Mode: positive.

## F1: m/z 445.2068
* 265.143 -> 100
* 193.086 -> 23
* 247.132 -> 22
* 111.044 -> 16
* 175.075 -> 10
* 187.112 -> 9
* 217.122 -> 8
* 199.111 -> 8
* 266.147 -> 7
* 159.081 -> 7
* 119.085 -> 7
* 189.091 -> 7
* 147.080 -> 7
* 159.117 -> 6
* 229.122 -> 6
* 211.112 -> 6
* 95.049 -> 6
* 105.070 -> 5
[M+H]+ of C21H32O10; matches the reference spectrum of CC(C=CC1(O)C2(C)COC1(C)CC(OC1OC(CO)C(O)C(O)C1O)C2)=CC(=O)O. Isomers are not excluded. RT 155 s.
Fragment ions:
  265.143 C15H21O4+
  247.132 C15H19O3+
  229.122 C15H17O2+
  217.122 C14H17O2+
  211.112 C15H15O+
  199.111 C14H15O+
  193.086 C11H13O3+
  189.091 C12H13O2+
  187.112 C13H15O+
  175.075 C11H11O2+
  159.117 C12H15+
  159.081 C11H11O+
  147.080 C10H11O+
  119.085 C9H11+
  111.044 C6H7O2+
  105.070 C8H9+
  95.049 C6H7O+

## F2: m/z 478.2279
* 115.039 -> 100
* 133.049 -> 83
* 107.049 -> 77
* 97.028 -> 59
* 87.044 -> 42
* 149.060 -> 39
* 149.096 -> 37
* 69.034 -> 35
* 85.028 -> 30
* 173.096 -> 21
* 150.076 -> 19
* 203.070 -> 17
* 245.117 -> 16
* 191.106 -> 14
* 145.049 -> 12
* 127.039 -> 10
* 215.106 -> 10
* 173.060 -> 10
[M+NH4]+ of C21H32O11; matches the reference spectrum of CC(CCc1ccc(O)cc1)OC1OC(COC2OCC(O)(CO)C2O)C(O)C(O)C1O. No standard was run, so an isomer is possible. Compound class: Lipids and lipid-like molecules / Fatty Acyls. RT 158 s.
Fragment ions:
  245.117 C15H17O3+
  215.106 C14H15O2+
  203.070 C12H11O3+
  191.106 C12H15O2+
  173.096 C12H13O+
  173.060 C11H9O2+
  150.076 C5H12NO4+
  149.096 C10H13O+
  149.060 C9H9O2+
  145.049 C6H9O4+
  133.049 C5H9O4+
  127.039 C6H7O3+
  115.039 C5H7O3+
  107.049 C7H7O+
  97.028 C5H5O2+
  87.044 C4H7O2+
  85.028 C4H5O2+
  69.034 C4H5O+

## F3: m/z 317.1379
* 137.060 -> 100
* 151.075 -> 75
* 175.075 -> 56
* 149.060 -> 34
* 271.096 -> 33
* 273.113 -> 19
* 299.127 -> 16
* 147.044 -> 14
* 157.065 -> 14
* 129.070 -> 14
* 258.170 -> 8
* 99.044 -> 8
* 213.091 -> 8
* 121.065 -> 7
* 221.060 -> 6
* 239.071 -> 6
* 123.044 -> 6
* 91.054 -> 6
The ion is C18H21O5+. (p = 1.00). RT 165 s.
Fragment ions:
  299.127 C18H19O4+
  273.113 C16H17O4+
  271.096 C16H15O4+
  239.071 C15H11O3+
  221.060 C15H9O2+
  213.091 C14H13O2+
  175.075 C11H11O2+
  157.065 C11H9O+
  151.075 C9H11O2+
  149.060 C9H9O2+
  147.044 C9H7O2+
  137.060 C8H9O2+
  129.070 C10H9+
  123.044 C7H7O2+
  121.065 C8H9O+
  99.044 C5H7O2+
  91.054 C7H7+

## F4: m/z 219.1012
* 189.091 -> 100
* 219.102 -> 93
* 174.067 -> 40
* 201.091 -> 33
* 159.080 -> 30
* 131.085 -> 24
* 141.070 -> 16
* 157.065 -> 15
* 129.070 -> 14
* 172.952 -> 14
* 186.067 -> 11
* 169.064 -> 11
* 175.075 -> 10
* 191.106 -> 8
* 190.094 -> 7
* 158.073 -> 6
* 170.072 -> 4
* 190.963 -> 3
The ion is C13H15O3+. (p = 1.00). RT 169 s.
Fragment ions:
  219.102 C13H15O3+ (precursor)
  201.091 C13H13O2+
  191.106 C12H15O2+
  189.091 C12H13O2+
  186.067 C12H10O2+•
  175.075 C11H11O2+
  174.067 C11H10O2+•
  169.064 C12H9O+
  159.080 C11H11O+
  157.065 C11H9O+
  141.070 C11H9+
  131.085 C10H11+
  129.070 C10H9+

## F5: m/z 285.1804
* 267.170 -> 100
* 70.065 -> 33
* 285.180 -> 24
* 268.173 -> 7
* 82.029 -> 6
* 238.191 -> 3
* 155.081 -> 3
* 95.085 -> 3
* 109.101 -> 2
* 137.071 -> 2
The ion is C14H25N2O4+. (p = 0.94). RT 172 s.
Fragment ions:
  285.180 C14H25N2O4+ (precursor)
  267.170 C14H23N2O3+
  82.029 C4H4NO+
  70.065 C4H8N+

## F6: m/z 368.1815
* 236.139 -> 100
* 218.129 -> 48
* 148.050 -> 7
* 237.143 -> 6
C17H26N3O6+; most likely C17H25N3O6 as [M+H]+. No structure assigned. Likely class: Pyrimidine nucleosides. (p = 0.97). RT 175 s.
Possible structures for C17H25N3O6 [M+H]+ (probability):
  0.15 CCCCCC(O)c1cnc2ccn(C3OC(CO)C(O)C3O)c(=O)n12 (in silico)
  0.85 other
Fragment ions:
  236.139 C12H18N3O2+
  218.129 C12H16N3O+
  148.050 C7H6N3O+

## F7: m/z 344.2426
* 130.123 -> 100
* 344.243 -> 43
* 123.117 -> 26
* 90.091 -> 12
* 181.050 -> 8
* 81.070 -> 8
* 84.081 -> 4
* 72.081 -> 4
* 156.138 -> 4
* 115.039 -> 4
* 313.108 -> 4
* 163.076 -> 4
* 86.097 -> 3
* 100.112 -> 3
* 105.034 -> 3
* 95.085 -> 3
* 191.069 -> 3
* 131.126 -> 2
C18H34NO5+; most likely C18H33NO5 as [M+H]+. No structure assigned. (p = 0.92). RT 176 s.
Fragment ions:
  344.243 C18H34NO5+ (precursor)
  181.050 C9H9O4+
  130.123 C7H16NO+
  123.117 C9H15+
  90.091 C4H12NO+
  84.081 C5H10N+
  81.070 C6H9+

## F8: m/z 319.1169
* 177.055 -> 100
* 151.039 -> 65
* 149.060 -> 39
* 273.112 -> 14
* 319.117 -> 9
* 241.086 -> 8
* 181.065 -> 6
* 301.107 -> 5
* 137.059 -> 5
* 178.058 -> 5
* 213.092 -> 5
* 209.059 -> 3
C17H19O6+; most likely C17H18O6 as [M+H]+. No structure assigned. (p = 1.00). RT 178 s.
Possible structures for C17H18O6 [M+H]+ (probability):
  0.41 COc1cc(C(=O)C(CO)c2ccc(O)c(OC)c2)ccc1O
  0.18 Erone, COc1cc(C(=O)C(CO)Oc2ccccc2OC)ccc1O
  0.07 COc1ccc(C(=O)C(O)Cc2ccc(O)c(OC)c2)c(O)c1
  0.04 COc1ccc(O)c(C(=O)C(CO)c2ccc(OC)c(O)c2)c1
  0.30 other
Fragment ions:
  319.117 C17H19O6+ (precursor)
  301.107 C17H17O5+
  273.112 C16H17O4+
  241.086 C15H13O3+
  213.092 C14H13O2+
  181.065 C13H9O+
  177.055 C10H9O3+
  151.039 C8H7O3+
  149.060 C9H9O2+
  137.059 C8H9O2+

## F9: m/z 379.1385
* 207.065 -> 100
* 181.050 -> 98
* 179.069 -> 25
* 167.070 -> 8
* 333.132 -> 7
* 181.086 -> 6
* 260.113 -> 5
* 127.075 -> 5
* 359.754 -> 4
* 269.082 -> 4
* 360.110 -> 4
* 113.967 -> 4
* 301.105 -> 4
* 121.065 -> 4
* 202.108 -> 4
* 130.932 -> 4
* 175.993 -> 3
C19H23O8+; most likely C19H22O8 as [M+H]+. No structure assigned. (p = 0.94). RT 180 s.
Possible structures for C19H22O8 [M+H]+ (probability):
  0.15 COc1cc(C(=O)C(CO)c2cc(OC)c(O)c(OC)c2)cc(OC)c1O
  0.07 COc1cc(C(=O)C(CO)Oc2c(OC)cccc2OC)cc(OC)c1O
  0.78 other
Fragment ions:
  333.132 C18H21O6+
  269.082 C16H13O4+
  207.065 C11H11O4+
  181.086 C10H13O3+
  181.050 C9H9O4+
  179.069 C10H11O3+
  167.070 C9H11O3+
  127.075 C7H11O2+

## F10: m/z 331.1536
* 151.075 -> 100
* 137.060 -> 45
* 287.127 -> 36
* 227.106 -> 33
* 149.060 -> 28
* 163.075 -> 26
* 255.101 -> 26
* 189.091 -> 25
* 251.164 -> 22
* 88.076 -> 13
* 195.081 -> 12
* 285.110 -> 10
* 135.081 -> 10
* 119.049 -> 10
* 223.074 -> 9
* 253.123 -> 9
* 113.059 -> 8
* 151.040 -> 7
The ion is C19H23O5+. (p = 1.00). RT 180 s.
Fragment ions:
  287.127 C17H19O4+
  285.110 C17H17O4+
  255.101 C16H15O3+
  253.123 C17H17O2+
  227.106 C15H15O2+
  195.081 C14H11O+
  189.091 C12H13O2+
  163.075 C10H11O2+
  151.075 C9H11O2+
  151.040 C8H7O3+
  149.060 C9H9O2+
  137.060 C8H9O2+
  135.081 C9H11O+
  119.049 C8H7O+
  113.059 C6H9O2+

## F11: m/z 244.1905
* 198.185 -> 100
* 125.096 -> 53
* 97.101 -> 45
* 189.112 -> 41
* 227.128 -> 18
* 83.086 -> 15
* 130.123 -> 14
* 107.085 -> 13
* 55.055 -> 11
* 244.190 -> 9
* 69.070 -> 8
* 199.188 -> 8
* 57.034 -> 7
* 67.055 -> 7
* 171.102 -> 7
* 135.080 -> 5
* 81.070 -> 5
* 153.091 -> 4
C13H26NO3+; most likely C13H25NO3 as [M+H]+. No structure assigned. (p = 0.97). RT 186 s.
Fragment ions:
  244.190 C13H26NO3+ (precursor)
  198.185 C12H24NO+
  171.102 C9H15O3+
  130.123 C7H16NO+
  125.096 C8H13O+
  107.085 C8H11+
  97.101 C7H13+
  83.086 C6H11+
  81.070 C6H9+
  69.070 C5H9+
  67.055 C5H7+
  57.034 C3H5O+
  55.055 C4H7+

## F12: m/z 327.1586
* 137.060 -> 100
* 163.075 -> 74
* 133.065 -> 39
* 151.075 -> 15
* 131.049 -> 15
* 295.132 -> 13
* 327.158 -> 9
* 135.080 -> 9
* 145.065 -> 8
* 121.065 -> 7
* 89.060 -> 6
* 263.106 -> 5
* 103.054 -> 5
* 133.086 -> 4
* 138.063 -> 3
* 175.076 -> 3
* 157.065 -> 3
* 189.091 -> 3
The ion is C20H23O4+. (p = 1.00). RT 188 s.
Fragment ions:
  327.158 C20H23O4+ (precursor)
  295.132 C19H19O3+
  263.106 C18H15O2+
  163.075 C10H11O2+
  151.075 C9H11O2+
  145.065 C10H9O+
  137.060 C8H9O2+
  135.080 C9H11O+
  133.065 C9H9O+
  131.049 C9H7O+
  121.065 C8H9O+
  103.054 C8H7+

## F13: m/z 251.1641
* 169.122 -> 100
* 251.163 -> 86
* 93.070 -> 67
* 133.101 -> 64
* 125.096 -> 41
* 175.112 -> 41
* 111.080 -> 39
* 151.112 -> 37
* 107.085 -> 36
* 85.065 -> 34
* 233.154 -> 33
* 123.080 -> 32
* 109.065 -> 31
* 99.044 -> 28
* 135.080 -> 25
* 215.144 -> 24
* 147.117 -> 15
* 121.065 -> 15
The ion is C15H23O3+. (p = 1.00). RT 189 s.
Fragment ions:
  251.163 C15H23O3+ (precursor)
  233.154 C15H21O2+
  215.144 C15H19O+
  175.112 C12H15O+
  169.122 C10H17O2+
  151.112 C10H15O+
  147.117 C11H15+
  135.080 C9H11O+
  133.101 C10H13+
  125.096 C8H13O+
  123.080 C8H11O+
  121.065 C8H9O+
  111.080 C7H11O+
  109.065 C7H9O+
  107.085 C8H11+
  99.044 C5H7O2+
  93.070 C7H9+
  85.065 C5H9O+

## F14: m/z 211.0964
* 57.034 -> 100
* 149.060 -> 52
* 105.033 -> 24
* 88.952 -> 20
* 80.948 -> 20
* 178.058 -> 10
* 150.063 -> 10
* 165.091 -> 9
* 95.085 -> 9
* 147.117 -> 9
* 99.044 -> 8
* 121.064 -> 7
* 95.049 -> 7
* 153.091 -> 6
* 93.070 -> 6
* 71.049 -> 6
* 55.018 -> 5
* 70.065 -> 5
The ion is C11H15O4+. (p = 0.96). RT 189 s.
Fragment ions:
  165.091 C10H13O2+
  153.091 C9H13O2+
  149.060 C9H9O2+
  121.064 C8H9O+
  105.033 C7H5O+
  99.044 C5H7O2+
  95.085 C7H11+
  95.049 C6H7O+
  93.070 C7H9+
  71.049 C4H7O+
  57.034 C3H5O+
  55.018 C3H3O+

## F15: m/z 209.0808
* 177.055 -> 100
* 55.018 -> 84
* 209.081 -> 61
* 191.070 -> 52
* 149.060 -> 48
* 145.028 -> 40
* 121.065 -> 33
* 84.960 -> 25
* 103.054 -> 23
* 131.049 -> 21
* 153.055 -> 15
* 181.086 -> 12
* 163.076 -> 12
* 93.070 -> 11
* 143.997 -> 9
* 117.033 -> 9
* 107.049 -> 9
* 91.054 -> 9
[M+H]+, C11H12O4, COc1cc(C=CC=O)cc(OC)c1O, Sinapaldehyde [level 2] No standard was run, so an isomer is possible. Compound class: Benzenoids > Phenols. RT 190 s.
Fragment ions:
  209.081 C11H13O4+ (precursor)
  191.070 C11H11O3+
  177.055 C10H9O3+ feruloyl acylium
  153.055 C8H9O3+
  149.060 C9H9O2+
  145.028 C9H5O2+
  131.049 C9H7O+
  121.065 C8H9O+
  117.033 C8H5O+
  107.049 C7H7O+
  103.054 C8H7+
  93.070 C7H9+
  91.054 C7H7+ benzyl/tropylium
  55.018 C3H3O+

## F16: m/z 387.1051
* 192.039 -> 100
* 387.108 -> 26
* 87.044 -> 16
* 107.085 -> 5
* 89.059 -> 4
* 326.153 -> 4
The ion is C18H20NaO8+. (p = 0.91). RT 191 s.
Fragment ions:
  387.108 C18H20NaO8+ (precursor)
  192.039 C8H9NaO4+•
  107.085 C8H11+
  89.059 C4H9O2+
  87.044 C4H7O2+

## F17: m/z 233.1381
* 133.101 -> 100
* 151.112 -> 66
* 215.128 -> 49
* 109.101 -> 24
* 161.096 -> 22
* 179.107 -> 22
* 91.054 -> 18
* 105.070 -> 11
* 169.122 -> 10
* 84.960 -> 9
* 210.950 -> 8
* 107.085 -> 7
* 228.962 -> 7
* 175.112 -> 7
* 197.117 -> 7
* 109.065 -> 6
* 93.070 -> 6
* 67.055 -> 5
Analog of Hydroxysebacic acid (O=C(O)CCCCCCC(O)CC(=O)O); mass difference +14.0157, +CH2. Formula C11H20O5, [M+H]+. Treat the relationship as a lead only. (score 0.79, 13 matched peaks). RT 191 s.
Fragment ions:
  215.128 C11H19O4+
  197.117 C11H17O3+
  179.107 C11H15O2+
  169.122 C10H17O2+
  161.096 C11H13O+
  151.112 C10H15O+
  133.101 C10H13+
  109.101 C8H13+
  109.065 C7H9O+
  107.085 C8H11+
  105.070 C8H9+
  93.070 C7H9+
  91.054 C7H7+
  67.055 C5H7+

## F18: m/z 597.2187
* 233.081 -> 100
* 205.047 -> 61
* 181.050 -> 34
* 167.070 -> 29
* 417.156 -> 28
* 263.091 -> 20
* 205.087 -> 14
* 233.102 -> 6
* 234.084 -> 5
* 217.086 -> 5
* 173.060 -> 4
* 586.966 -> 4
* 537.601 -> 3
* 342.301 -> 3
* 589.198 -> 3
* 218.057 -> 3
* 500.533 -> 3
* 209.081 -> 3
C28H37O14+; most likely C28H36O14 as [M+H]+. No structure assigned. Likely class: Lignan glycosides. (p = 0.91). RT 191 s.
Fragment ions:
  417.156 C22H25O8+
  263.091 C14H15O5+
  233.102 C10H17O6+
  233.081 C13H13O4+
  217.086 C13H13O3+
  205.087 C12H13O3+
  181.050 C9H9O4+
  167.070 C9H11O3+

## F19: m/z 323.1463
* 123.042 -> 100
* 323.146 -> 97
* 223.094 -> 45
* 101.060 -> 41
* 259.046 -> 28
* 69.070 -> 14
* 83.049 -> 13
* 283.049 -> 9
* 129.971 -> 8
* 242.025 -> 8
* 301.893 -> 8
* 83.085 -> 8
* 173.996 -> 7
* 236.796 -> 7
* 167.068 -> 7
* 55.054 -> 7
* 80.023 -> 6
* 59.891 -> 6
The ion is C15H24NaO6+. (p = 0.93). RT 192 s.
Fragment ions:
  323.146 C15H24NaO6+ (precursor)
  223.094 C10H16NaO4+
  167.068 C7H12NaO3+
  123.042 C5H8NaO2+
  101.060 C5H9O2+
  83.085 C6H11+
  83.049 C5H7O+
  69.070 C5H9+
  55.054 C4H7+

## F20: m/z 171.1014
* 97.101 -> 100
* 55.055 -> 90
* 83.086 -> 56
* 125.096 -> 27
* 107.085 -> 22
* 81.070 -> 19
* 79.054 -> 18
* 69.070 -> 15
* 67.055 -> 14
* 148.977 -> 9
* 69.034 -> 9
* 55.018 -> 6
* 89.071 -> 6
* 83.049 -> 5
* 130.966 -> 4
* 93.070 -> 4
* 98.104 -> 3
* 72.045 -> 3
The ion is C9H15O3+. Likely class: Lactones. (p = 1.00). RT 193 s.
Fragment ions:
  125.096 C8H13O+
  107.085 C8H11+
  97.101 C7H13+
  83.086 C6H11+
  83.049 C5H7O+
  81.070 C6H9+
  79.054 C6H7+
  69.070 C5H9+
  69.034 C4H5O+
  67.055 C5H7+
  55.055 C4H7+
  55.018 C3H3O+

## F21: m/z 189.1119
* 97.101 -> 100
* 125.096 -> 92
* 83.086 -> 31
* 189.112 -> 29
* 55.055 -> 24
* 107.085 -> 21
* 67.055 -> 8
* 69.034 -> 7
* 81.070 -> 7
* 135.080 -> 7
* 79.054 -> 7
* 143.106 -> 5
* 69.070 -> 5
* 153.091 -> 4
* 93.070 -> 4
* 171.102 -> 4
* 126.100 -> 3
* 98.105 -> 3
Level 2: Azelaic acid | C9H16O4 | [M+H]+ | O=C(O)CCCCCCCC(=O)O. RT 193 s.
Fragment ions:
  189.112 C9H17O4+ (precursor)
  171.102 C9H15O3+
  153.091 C9H13O2+
  143.106 C8H15O2+
  135.080 C9H11O+
  125.096 C8H13O+
  107.085 C8H11+
  97.101 C7H13+
  93.070 C7H9+
  83.086 C6H11+
  81.070 C6H9+
  79.054 C6H7+
  69.070 C5H9+
  69.034 C4H5O+
  67.055 C5H7+
  55.055 C4H7+

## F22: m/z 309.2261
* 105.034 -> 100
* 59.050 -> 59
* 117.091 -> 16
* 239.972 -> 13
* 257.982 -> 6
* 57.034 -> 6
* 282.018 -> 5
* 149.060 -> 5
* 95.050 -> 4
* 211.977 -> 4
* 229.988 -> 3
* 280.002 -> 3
C15H33O6+; most likely C15H32O6 as [M+H]+. No structure assigned. Likely class: Organooxygen compounds. (p = 0.94). RT 202 s.
Possible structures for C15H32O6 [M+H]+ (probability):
  0.19 PPG (5), CC(O)COC(C)COC(C)COC(C)COC(C)CO
  0.04 OCCCOCCCOCCCOCCCOCCCO
  0.03 CC(O)COCC(C)OC(C)COCC(C)OC(C)CO
  0.03 2-[2,3-bis(1-hydroxypropan-2-yloxy)hexoxy]propan-1-ol, CCCC(OC(C)CO)C(COC(C)CO)OC(C)CO
  0.71 other
Fragment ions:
  117.091 C6H13O2+
  105.034 C7H5O+
  95.050 C6H7O+
  59.050 C3H7O+
  57.034 C3H5O+

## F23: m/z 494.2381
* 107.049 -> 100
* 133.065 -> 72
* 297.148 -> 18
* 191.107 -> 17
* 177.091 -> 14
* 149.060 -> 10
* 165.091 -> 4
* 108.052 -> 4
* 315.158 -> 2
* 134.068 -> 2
Putatively 1,7-bis(4-hydroxyphenyl)-5-[(2R,3R,4S,5S,6R)-3,4,5-trihydroxy-6-(hydroxymethyl)oxan-2-yl]oxyheptan-3-one (C25H32O9, [M+NH4]+): O=C(CCc1ccc(O)cc1)CC(CCc1ccc(O)cc1)OC1OC(CO)C(O)C(O)C1O Isomers are not excluded. Compound class: Diarylheptanoids. RT 206 s.
Fragment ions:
  315.158 C19H23O4+
  297.148 C19H21O3+
  191.107 C12H15O2+
  177.091 C11H13O2+
  165.091 C10H13O2+
  149.060 C9H9O2+
  133.065 C9H9O+
  107.049 C7H7O+

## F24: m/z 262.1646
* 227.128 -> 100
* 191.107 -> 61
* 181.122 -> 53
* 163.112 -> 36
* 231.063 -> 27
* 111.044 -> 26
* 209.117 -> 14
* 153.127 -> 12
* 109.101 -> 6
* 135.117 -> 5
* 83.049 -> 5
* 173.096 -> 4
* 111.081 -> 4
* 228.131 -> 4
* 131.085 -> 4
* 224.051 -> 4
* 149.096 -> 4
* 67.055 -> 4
C12H24NO5+; most likely C12H20O5 as [M+NH4]+. No structure assigned. (p = 0.97). RT 211 s.
Possible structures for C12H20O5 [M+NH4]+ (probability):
  0.30 4-Oxododecanedioic acid, O=C(O)CCCCCCCC(=O)CCC(=O)O
  0.04 6-Oxododecanedioic acid, O=C(O)CCCCCC(=O)CCCCC(=O)O
  0.66 other
Fragment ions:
  227.128 C12H19O4+
  209.117 C12H17O3+
  191.107 C12H15O2+
  181.122 C11H17O2+
  173.096 C12H13O+
  163.112 C11H15O+
  153.127 C10H17O+
  135.117 C10H15+
  131.085 C10H11+
  111.081 C7H11O+
  111.044 C6H7O2+
  109.101 C8H13+
  83.049 C5H7O+

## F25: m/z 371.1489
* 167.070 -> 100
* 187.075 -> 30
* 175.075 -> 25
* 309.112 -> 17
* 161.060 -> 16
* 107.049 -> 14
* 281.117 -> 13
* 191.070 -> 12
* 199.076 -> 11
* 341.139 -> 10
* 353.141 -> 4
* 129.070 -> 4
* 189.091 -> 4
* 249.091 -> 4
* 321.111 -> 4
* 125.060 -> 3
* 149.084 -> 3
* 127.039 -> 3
Tentative composition C21H23O6+. (p = 0.88). RT 215 s.
Fragment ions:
  341.139 C20H21O5+
  309.112 C19H17O4+
  281.117 C18H17O3+
  199.076 C13H11O2+
  191.070 C11H11O3+
  189.091 C12H13O2+
  187.075 C12H11O2+
  175.075 C11H11O2+
  167.070 C9H11O3+
  161.060 C10H9O2+
  129.070 C10H9+
  107.049 C7H7O+

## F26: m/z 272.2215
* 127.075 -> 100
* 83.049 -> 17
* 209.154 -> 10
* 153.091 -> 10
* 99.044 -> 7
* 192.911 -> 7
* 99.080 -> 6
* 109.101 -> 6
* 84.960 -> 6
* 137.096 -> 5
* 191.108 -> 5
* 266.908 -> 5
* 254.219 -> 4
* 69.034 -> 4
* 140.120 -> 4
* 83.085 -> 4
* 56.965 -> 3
The ion is C15H30NO3+. (p = 1.00). RT 218 s.
Fragment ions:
  209.154 C13H21O2+
  137.096 C9H13O+
  127.075 C7H11O2+
  109.101 C8H13+
  99.080 C6H11O+
  99.044 C5H7O2+
  83.049 C5H7O+
  69.034 C4H5O+

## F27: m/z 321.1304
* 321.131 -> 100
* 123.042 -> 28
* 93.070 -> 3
The ion is C15H22NaO6+. This ion alone may not settle the call. (p = 0.94). RT 224 s.
Fragment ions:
  321.131 C15H22NaO6+ (precursor)
  123.042 C5H8NaO2+
  93.070 C7H9+

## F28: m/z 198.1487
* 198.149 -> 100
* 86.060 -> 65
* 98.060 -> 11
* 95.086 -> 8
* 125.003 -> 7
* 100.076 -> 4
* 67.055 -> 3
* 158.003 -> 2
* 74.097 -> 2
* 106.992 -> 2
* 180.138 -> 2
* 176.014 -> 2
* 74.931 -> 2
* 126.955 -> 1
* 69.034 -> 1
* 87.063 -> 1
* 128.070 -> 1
The ion is C11H20NO2+. (p = 0.99). RT 229 s.
Fragment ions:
  198.149 C11H20NO2+ (precursor)
  100.076 C5H10NO+
  98.060 C5H8NO+
  95.086 C7H11+
  86.060 C4H8NO+
  67.055 C5H7+

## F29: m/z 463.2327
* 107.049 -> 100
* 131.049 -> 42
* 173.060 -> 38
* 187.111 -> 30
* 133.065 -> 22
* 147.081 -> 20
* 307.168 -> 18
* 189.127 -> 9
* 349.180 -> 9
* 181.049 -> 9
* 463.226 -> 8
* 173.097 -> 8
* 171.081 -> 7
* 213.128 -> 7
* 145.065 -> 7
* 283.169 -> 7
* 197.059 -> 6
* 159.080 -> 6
Tentative: 2-[1,7-bis(4-hydroxyphenyl)heptan-3-yloxy]-6-(hydroxymethyl)oxane-3,4,5-triol (C25H34O8, [M+H]+), OCC1OC(OC(CCCCc2ccc(O)cc2)CCc2ccc(O)cc2)C(O)C(O)C1O, or a close isomer. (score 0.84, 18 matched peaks). RT 230 s.
Fragment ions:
  349.180 C23H25O3+
  283.169 C19H23O2+
  213.128 C15H17O+
  197.059 C13H9O2+
  189.127 C13H17O+
  187.111 C13H15O+
  173.097 C12H13O+
  173.060 C11H9O2+
  171.081 C12H11O+
  159.080 C11H11O+
  147.081 C10H11O+
  145.065 C10H9O+
  133.065 C9H9O+
  131.049 C9H7O+
  107.049 C7H7O+

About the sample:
Source: Homo sapiens
Mass spectrometer: Q Exactive
This injection: material: feces; method: C18 RP-UHPLC Q Exactive positive; dilution factor: DF10; dose: 1 mg feces
Study: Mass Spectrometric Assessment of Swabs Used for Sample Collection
Tags: Swab, metabolomics, GNPS, feces
